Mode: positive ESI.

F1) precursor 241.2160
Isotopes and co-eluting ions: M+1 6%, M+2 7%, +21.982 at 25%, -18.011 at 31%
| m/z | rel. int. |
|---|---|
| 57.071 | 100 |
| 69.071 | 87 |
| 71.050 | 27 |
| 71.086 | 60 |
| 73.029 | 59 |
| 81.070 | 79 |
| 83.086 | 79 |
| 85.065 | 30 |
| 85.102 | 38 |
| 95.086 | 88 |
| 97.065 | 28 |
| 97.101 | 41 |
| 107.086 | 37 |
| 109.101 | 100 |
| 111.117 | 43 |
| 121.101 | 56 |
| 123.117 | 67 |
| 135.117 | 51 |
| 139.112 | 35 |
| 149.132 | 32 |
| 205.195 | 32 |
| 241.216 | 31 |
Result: Composition C15H29O2+; not identified further. Estimated probability 0.99. Elutes at 7.4 min. Collision energy 30.
Assigned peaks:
- 241.216: C15H29O2+ (precursor)
- 205.195: C15H25+
- 139.112: C9H15O+
- 121.101: C9H13+
- 111.117: C8H15+
- 109.101: C8H13+
- 107.086: C8H11+
- 97.101: C7H13+
- 97.065: C6H9O+
- 95.086: C7H11+
- 85.102: C6H13+
- 85.065: C5H9O+
- 83.086: C6H11+
- 81.070: C6H9+
- 73.029: C3H5O2+
- 71.086: C5H11+
- 71.050: C4H7O+
- 69.071: C5H9+
- 57.071: C4H9+

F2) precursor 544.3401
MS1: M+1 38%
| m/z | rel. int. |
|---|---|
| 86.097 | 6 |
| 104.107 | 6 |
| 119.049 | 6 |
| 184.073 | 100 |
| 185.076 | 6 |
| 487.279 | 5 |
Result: [M+H]+ of LPC 20:4, C28H50NO7P (rule-based lipid annotation). Elutes at 7.4 min. Collision energy 30.
Assigned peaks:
- 184.073: C5H15NO4P+
- 119.049: C8H7O+
- 104.107: C5H14NO+
- 86.097: C5H12N+

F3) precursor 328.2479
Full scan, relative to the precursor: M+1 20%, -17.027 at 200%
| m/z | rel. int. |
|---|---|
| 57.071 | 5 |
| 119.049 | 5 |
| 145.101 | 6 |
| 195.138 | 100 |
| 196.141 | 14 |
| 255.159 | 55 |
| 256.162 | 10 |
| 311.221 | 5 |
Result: Ion C18H34NO4+, likely [M+NH4]+ of C18H30O4; structure open. Estimated probability 0.95. Elutes at 7.4 min. Collision energy 30.
Assigned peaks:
- 195.138: C12H19O2+
- 145.101: C11H13+
- 119.049: C8H7O+
- 57.071: C4H9+

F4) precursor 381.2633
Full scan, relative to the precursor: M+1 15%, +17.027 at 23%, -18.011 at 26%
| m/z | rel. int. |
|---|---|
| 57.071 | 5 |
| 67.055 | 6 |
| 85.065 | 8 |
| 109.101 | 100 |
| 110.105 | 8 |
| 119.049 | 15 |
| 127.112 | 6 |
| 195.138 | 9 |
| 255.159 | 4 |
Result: Tentative composition C22H37O5+. Estimated probability 0.58. Elutes at 7.4 min. Collision energy 30.
Assigned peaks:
- 255.159: C14H23O4+
- 195.138: C12H19O2+
- 127.112: C8H15O+
- 119.049: C8H7O+
- 109.101: C8H13+
- 85.065: C5H9O+
- 67.055: C5H7+
- 57.071: C4H9+

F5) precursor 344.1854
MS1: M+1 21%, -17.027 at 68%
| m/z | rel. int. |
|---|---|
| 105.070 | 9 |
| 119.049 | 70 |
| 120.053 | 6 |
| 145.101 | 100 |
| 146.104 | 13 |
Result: Composition C20H26NO4+; not identified further. Estimated probability 0.98. Elutes at 7.4 min. Collision energy 30.
Assigned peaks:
- 145.101: C11H13+
- 119.049: C8H7O+
- 105.070: C8H9+

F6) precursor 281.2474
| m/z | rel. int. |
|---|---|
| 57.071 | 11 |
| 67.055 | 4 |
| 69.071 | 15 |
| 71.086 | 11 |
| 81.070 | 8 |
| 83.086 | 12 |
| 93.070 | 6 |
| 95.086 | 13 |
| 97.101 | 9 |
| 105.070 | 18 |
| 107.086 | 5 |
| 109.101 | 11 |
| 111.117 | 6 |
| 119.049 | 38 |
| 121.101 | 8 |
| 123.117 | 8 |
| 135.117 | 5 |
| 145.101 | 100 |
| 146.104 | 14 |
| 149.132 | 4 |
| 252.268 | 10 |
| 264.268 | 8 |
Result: Composition C18H33O2+; not identified further. Estimated probability 0.93. Elutes at 7.5 min. Collision energy 30.
Assigned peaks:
- 149.132: C11H17+
- 145.101: C11H13+
- 135.117: C10H15+
- 121.101: C9H13+
- 111.117: C8H15+
- 109.101: C8H13+
- 107.086: C8H11+
- 105.070: C8H9+
- 97.101: C7H13+
- 95.086: C7H11+
- 93.070: C7H9+
- 83.086: C6H11+
- 81.070: C6H9+
- 71.086: C5H11+
- 69.071: C5H9+
- 67.055: C5H7+
- 57.071: C4H9+

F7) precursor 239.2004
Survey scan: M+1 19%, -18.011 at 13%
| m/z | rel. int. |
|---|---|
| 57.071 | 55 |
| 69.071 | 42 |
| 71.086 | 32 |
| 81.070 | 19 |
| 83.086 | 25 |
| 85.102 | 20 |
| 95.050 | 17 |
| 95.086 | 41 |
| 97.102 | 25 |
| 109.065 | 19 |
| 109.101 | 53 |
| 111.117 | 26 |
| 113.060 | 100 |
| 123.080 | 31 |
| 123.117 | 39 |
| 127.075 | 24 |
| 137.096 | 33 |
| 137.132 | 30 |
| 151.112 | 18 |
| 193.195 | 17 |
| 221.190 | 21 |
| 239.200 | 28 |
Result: Composition C15H27O2+; not identified further. Estimated probability 1.00. Elutes at 7.7 min. Collision energy 30.
Assigned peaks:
- 239.200: C15H27O2+ (precursor)
- 221.190: C15H25O+
- 193.195: C14H25+
- 151.112: C10H15O+
- 137.132: C10H17+
- 137.096: C9H13O+
- 127.075: C7H11O2+
- 123.080: C8H11O+
- 113.060: C6H9O2+
- 111.117: C8H15+
- 109.101: C8H13+
- 109.065: C7H9O+
- 97.102: C7H13+
- 95.086: C7H11+
- 95.050: C6H7O+
- 85.102: C6H13+
- 83.086: C6H11+
- 81.070: C6H9+
- 71.086: C5H11+
- 69.071: C5H9+
- 57.071: C4H9+

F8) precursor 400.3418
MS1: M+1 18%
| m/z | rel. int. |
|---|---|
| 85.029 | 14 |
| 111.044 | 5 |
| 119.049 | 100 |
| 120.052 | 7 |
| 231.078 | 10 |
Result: Composition C23H46NO4+; not identified further. Likely class: Fatty Acyls. Estimated probability 0.97. Elutes at 7.8 min. Collision energy 30.
Assigned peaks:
- 119.049: C8H7O+
- 111.044: C6H7O2+
- 85.029: C4H5O2+

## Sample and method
Organism or sample type: Cricetulus griseus
Acquired on: Thermo Q Exactive Orbitrap
Run details: material: Golgi membrane from CHO cells; extract: acidified chloroform/methanol (1:2); chromatography: Reversed phase; ACQUITY BEH C8 column (2.1 × 100 mm, 1.7 µm); Golgi membrane sample
Dataset: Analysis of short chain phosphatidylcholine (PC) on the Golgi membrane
